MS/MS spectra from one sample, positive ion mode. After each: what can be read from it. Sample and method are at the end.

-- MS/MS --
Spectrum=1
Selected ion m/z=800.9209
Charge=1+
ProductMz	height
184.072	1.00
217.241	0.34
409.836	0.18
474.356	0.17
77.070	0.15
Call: No annotation. Elutes at 8.3 min. Collision energy 32.

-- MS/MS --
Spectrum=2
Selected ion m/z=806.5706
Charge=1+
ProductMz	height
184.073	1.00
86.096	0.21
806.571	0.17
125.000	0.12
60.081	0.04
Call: Lipid: PC 38:6 (C46H80NO8P, [M+H]+). Elutes at 8.3 min. Collision energy 32.
Fragment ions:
60.081 C3H10N+
86.096 C5H12N+
125.000 C2H6O4P+
184.073 C5H15NO4P+
806.571 C46H81NO8P+ (precursor)

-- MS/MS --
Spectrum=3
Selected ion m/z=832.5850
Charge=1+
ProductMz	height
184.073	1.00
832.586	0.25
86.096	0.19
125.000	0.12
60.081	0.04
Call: Level 3: PC 40:7 | C48H82NO8P | [M+H]+. Elutes at 8.3 min. Collision energy 32.
Fragment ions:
86.096 C5H12N+
125.000 C2H6O4P+
184.073 C5H15NO4P+
832.586 C48H83NO8P+ (precursor)

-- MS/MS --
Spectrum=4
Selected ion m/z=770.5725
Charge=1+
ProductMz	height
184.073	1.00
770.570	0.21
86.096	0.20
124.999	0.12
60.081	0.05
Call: The ion is C43H81NO8P+. Class: Glycerophospholipids. Elutes at 8.3 min. Collision energy 32.
Fragment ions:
60.081 C3H10N+
86.096 C5H12N+
124.999 C2H6O4P+
184.073 C5H15NO4P+
770.570 C43H81NO8P+ (precursor)

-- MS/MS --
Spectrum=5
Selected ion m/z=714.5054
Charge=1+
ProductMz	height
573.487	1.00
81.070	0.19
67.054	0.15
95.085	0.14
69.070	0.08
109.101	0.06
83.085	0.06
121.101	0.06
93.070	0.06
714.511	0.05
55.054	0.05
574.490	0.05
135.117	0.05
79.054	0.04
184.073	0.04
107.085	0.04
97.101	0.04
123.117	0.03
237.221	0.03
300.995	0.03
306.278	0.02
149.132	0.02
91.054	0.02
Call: [M+H]+ of PE 34:3, C39H72NO8P (rule-based lipid annotation). Only the total of carbons and double bonds is known. Elutes at 8.3 min. Collision energy 32.
Fragment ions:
55.054 C4H7+
67.054 C5H7+
69.070 C5H9+
79.054 C6H7+
81.070 C6H9+
83.085 C6H11+
93.070 C7H9+
95.085 C7H11+
109.101 C8H13+
135.117 C10H15+
573.487 C37H65O4+ (C2H8NO4P lost)
714.511 C39H73NO8P+ (precursor)

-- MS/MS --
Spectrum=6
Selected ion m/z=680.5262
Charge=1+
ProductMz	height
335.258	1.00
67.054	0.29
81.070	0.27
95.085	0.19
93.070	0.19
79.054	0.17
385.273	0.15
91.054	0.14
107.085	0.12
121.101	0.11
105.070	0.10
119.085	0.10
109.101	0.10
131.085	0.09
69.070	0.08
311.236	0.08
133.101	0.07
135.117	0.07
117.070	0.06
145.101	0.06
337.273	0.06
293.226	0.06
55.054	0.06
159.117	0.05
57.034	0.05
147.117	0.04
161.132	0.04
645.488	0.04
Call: [M+NH4]+ of DG 18:3_22:6, C43H66O5 (rule-based lipid annotation). Elutes at 8.3 min. Collision energy 32.
Fragment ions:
55.054 C4H7+
57.034 C3H5O+
67.054 C5H7+
69.070 C5H9+
79.054 C6H7+
81.070 C6H9+
91.054 C7H7+
93.070 C7H9+
95.085 C7H11+
105.070 C8H9+
107.085 C8H11+
109.101 C8H13+
117.070 C9H9+
119.085 C9H11+
131.085 C10H11+
133.101 C10H13+
135.117 C10H15+
145.101 C11H13+
147.117 C11H15+
159.117 C12H15+
161.132 C12H17+
293.226 C22H29+
311.236 C22H31O+
335.258 C21H35O3+
337.273 C21H37O3+
385.273 C25H37O3+
645.488 C43H65O4+ (H2O + NH3 lost)

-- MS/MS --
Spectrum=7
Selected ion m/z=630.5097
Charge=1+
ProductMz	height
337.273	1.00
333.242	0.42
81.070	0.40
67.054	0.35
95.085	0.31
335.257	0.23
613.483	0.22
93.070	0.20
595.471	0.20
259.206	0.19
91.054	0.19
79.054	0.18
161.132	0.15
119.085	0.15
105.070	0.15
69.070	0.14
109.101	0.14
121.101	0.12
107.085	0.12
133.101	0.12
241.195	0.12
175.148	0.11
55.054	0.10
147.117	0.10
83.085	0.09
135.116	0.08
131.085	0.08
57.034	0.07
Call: [M+NH4]+ of DG 36:6, C39H64O5 (rule-based lipid annotation). Elutes at 8.3 min. Collision energy 32.
Fragment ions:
55.054 C4H7+
57.034 C3H5O+
67.054 C5H7+
69.070 C5H9+
79.054 C6H7+
81.070 C6H9+
83.085 C6H11+
91.054 C7H7+
93.070 C7H9+
95.085 C7H11+
105.070 C8H9+
107.085 C8H11+
109.101 C8H13+
119.085 C9H11+
131.085 C10H11+
133.101 C10H13+
135.116 C10H15+
147.117 C11H15+
161.132 C12H17+
175.148 C13H19+
241.195 C18H25+
259.206 C18H27O+
333.242 C21H33O3+
335.257 C21H35O3+
337.273 C21H37O3+
595.471 C39H63O4+ (H2O + NH3 lost)
613.483 C39H65O5+ (NH3 lost)

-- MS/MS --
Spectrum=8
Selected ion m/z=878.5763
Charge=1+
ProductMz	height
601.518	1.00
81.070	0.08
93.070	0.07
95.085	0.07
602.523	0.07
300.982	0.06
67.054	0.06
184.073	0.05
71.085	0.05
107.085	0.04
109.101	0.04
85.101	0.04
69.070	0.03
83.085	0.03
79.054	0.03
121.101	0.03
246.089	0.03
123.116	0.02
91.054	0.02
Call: PI 36:3, C45H81O13P, [M+NH4]+; phosphatidylinositol by its class-specific fragments. Only the total of carbons and double bonds is known. Elutes at 8.4 min. Collision energy 32.
Fragment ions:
67.054 C5H7+
71.085 C5H11+
81.070 C6H9+
93.070 C7H9+
95.085 C7H11+
601.518 C39H69O4+

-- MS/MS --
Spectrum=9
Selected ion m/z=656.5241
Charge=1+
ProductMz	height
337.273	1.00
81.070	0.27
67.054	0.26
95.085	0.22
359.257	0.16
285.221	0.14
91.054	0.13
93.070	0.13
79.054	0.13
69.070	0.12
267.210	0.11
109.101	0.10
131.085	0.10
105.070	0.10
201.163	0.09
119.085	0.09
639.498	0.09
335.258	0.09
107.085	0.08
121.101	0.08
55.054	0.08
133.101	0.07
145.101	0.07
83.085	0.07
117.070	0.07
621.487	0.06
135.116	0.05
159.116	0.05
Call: Level 3: DG 18:2_20:5 | C41H66O5 | [M+NH4]+. Elutes at 8.4 min. Collision energy 32.
Fragment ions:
55.054 C4H7+
67.054 C5H7+
69.070 C5H9+
79.054 C6H7+
81.070 C6H9+
83.085 C6H11+
91.054 C7H7+
93.070 C7H9+
95.085 C7H11+
105.070 C8H9+
107.085 C8H11+
109.101 C8H13+
117.070 C9H9+
119.085 C9H11+
131.085 C10H11+
133.101 C10H13+
135.116 C10H15+
145.101 C11H13+
159.116 C12H15+
201.163 C15H21+
267.210 C20H27+
285.221 C20H29O+
335.258 C21H35O3+
337.273 C21H37O3+
359.257 C23H35O3+
621.487 C41H65O4+ (H2O + NH3 lost)
639.498 C41H67O5+ (NH3 lost)

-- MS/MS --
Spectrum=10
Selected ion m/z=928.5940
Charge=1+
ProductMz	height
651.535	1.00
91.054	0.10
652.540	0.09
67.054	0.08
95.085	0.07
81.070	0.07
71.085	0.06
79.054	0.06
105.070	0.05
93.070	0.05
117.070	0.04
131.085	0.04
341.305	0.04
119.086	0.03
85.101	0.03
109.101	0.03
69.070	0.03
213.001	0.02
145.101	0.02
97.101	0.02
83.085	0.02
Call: Lipid: PI 40:6 (C49H83O13P, [M+NH4]+). Only the total of carbons and double bonds is known. Elutes at 8.5 min. Collision energy 32.
Fragment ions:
67.054 C5H7+
71.085 C5H11+
79.054 C6H7+
81.070 C6H9+
91.054 C7H7+
93.070 C7H9+
95.085 C7H11+
105.070 C8H9+
117.070 C9H9+
131.085 C10H11+
341.305 C21H41O3+

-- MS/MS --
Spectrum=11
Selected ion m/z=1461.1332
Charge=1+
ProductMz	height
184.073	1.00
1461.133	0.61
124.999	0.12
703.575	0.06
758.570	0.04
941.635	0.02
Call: No annotation. Elutes at 8.5 min. Collision energy 32.

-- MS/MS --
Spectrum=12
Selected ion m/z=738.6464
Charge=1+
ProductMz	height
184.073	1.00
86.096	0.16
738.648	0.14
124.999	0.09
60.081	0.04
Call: Unassigned. Elutes at 8.5 min. Collision energy 32.

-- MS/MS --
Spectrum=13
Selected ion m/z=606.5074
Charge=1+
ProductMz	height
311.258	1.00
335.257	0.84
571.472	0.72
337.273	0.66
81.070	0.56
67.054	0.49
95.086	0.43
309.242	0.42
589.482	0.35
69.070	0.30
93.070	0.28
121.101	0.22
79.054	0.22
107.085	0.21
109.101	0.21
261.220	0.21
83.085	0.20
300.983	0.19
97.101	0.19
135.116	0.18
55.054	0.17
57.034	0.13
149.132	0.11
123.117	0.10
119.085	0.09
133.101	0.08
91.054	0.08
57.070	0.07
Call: DG 34:4, C37H64O5, [M+NH4]+; diacylglycerol by its class-specific fragments. Elutes at 8.5 min. Collision energy 32.
Fragment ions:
55.054 C4H7+
57.034 C3H5O+
57.070 C4H9+
67.054 C5H7+
69.070 C5H9+
79.054 C6H7+
81.070 C6H9+
83.085 C6H11+
91.054 C7H7+
93.070 C7H9+
95.086 C7H11+
97.101 C7H13+
107.085 C8H11+
109.101 C8H13+
119.085 C9H11+
133.101 C10H13+
135.116 C10H15+
149.132 C11H17+
261.220 C18H29O+
309.242 C19H33O3+
311.258 C19H35O3+
335.257 C21H35O3+
337.273 C21H37O3+
571.472 C37H63O4+ (H2O + NH3 lost)
589.482 C37H65O5+ (NH3 lost)

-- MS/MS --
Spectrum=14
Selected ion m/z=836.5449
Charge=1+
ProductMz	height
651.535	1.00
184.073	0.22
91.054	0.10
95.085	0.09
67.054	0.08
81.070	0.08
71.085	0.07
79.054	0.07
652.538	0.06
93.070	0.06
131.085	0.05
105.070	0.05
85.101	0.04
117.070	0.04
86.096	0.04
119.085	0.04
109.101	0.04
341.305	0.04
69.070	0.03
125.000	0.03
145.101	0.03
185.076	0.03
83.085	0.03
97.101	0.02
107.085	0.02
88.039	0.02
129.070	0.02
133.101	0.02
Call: Fragments are those of a phosphatidylserine. Mass fits PS 40:6, C46H78NO10P, as [M+H]+. Elutes at 8.5 min. Collision energy 32.
Fragment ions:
67.054 C5H7+
71.085 C5H11+
79.054 C6H7+
81.070 C6H9+
85.101 C6H13+
91.054 C7H7+
93.070 C7H9+
95.085 C7H11+
105.070 C8H9+
117.070 C9H9+
119.085 C9H11+
131.085 C10H11+

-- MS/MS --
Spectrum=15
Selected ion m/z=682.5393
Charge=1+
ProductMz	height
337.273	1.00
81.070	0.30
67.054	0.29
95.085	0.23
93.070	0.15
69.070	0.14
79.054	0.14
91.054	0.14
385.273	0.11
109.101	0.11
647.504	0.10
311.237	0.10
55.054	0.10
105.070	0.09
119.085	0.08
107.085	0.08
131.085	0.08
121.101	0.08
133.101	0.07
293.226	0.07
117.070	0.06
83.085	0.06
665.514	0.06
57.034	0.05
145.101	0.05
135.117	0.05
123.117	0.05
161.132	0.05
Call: Lipid: DG 18:2_22:6 (C43H68O5, [M+NH4]+). Elutes at 8.5 min. Collision energy 32.
Fragment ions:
55.054 C4H7+
57.034 C3H5O+
67.054 C5H7+
69.070 C5H9+
79.054 C6H7+
81.070 C6H9+
83.085 C6H11+
91.054 C7H7+
93.070 C7H9+
95.085 C7H11+
105.070 C8H9+
107.085 C8H11+
109.101 C8H13+
117.070 C9H9+
119.085 C9H11+
131.085 C10H11+
133.101 C10H13+
135.117 C10H15+
145.101 C11H13+
161.132 C12H17+
293.226 C22H29+
311.237 C22H31O+
337.273 C21H37O3+
385.273 C25H37O3+
647.504 C43H67O4+ (H2O + NH3 lost)
665.514 C43H69O5+ (NH3 lost)

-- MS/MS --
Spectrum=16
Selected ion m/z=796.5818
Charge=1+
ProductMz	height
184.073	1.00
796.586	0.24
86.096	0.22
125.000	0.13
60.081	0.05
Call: The ion is C45H83NO8P+. Class: Glycerophospholipids. Elutes at 8.5 min. Collision energy 32.
Fragment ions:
60.081 C3H10N+
86.096 C5H12N+
125.000 C2H6O4P+
184.073 C5H15NO4P+
796.586 C45H83NO8P+ (precursor)

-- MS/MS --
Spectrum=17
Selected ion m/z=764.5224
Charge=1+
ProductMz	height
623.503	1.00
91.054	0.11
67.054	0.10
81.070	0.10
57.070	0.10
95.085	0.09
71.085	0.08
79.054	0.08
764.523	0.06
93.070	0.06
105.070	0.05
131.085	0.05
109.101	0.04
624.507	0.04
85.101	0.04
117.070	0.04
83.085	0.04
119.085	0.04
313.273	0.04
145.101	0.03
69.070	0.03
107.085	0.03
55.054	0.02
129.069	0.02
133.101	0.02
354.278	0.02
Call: Level 3: PE 38:6 | C43H74NO8P | [M+H]+. Elutes at 8.5 min. Collision energy 32.
Fragment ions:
57.070 C4H9+
67.054 C5H7+
71.085 C5H11+
79.054 C6H7+
81.070 C6H9+
85.101 C6H13+
91.054 C7H7+
93.070 C7H9+
95.085 C7H11+
105.070 C8H9+
109.101 C8H13+
131.085 C10H11+
623.503 C41H67O4+ (C2H8NO4P lost)
764.523 C43H75NO8P+ (precursor)

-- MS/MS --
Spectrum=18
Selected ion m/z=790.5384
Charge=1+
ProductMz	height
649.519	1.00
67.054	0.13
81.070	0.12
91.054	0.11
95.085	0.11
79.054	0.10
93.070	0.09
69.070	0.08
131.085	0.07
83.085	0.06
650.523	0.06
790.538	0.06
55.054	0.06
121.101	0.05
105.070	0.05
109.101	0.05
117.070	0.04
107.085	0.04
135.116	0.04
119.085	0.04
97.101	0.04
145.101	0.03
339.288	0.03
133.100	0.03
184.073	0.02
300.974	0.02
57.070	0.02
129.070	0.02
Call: Level 3: PE 40:7 | C45H76NO8P | [M+H]+. Elutes at 8.5 min. Collision energy 32.
Fragment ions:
55.054 C4H7+
67.054 C5H7+
69.070 C5H9+
79.054 C6H7+
81.070 C6H9+
83.085 C6H11+
91.054 C7H7+
93.070 C7H9+
95.085 C7H11+
105.070 C8H9+
107.085 C8H11+
109.101 C8H13+
117.070 C9H9+
131.085 C10H11+
649.519 C43H69O4+ (C2H8NO4P lost)
790.538 C45H77NO8P+ (precursor)

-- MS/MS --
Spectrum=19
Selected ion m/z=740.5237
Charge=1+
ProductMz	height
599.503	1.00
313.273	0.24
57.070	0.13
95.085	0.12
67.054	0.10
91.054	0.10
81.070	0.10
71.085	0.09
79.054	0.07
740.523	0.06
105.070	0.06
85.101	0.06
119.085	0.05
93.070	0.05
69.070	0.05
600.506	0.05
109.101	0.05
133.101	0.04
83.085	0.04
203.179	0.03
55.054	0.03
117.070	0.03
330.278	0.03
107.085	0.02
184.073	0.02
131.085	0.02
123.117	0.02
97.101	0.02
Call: PE 36:4, C41H74NO8P, [M+H]+; phosphatidylethanolamine by its class-specific fragments. Sum composition; the individual chains are not resolved. Elutes at 8.5 min. Collision energy 32.
Fragment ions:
57.070 C4H9+
67.054 C5H7+
69.070 C5H9+
71.085 C5H11+
79.054 C6H7+
81.070 C6H9+
85.101 C6H13+
91.054 C7H7+
93.070 C7H9+
95.085 C7H11+
105.070 C8H9+
109.101 C8H13+
119.085 C9H11+
313.273 C19H37O3+
599.503 C39H67O4+ (C2H8NO4P lost)
740.523 C41H75NO8P+ (precursor)

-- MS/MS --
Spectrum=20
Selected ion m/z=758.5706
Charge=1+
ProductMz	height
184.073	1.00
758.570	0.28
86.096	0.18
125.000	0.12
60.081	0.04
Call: Fragments are those of a phosphatidylcholine. Mass fits PC 34:2, C42H80NO8P, as [M+H]+. Elutes at 8.6 min. Collision energy 32.
Fragment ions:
60.081 C3H10N+
86.096 C5H12N+
125.000 C2H6O4P+
184.073 C5H15NO4P+
758.570 C42H81NO8P+ (precursor)

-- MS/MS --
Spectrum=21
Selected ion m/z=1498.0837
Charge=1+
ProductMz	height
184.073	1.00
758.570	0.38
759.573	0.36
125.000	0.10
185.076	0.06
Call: Not annotated. Elutes at 8.6 min. Collision energy 32.

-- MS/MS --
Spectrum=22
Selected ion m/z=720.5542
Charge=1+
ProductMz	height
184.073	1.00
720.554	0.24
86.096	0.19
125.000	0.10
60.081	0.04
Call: Lipid: PC 31:0 (C39H78NO8P, [M+H]+). Elutes at 8.6 min. Collision energy 32.
Fragment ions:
86.096 C5H12N+
125.000 C2H6O4P+
184.073 C5H15NO4P+
720.554 C39H79NO8P+ (precursor)

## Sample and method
Species: Mus musculus
Mass spectrometer: Thermo Q Exactive HF hybrid Orbitrap
Material: liver
Medium: standard chow diet
Data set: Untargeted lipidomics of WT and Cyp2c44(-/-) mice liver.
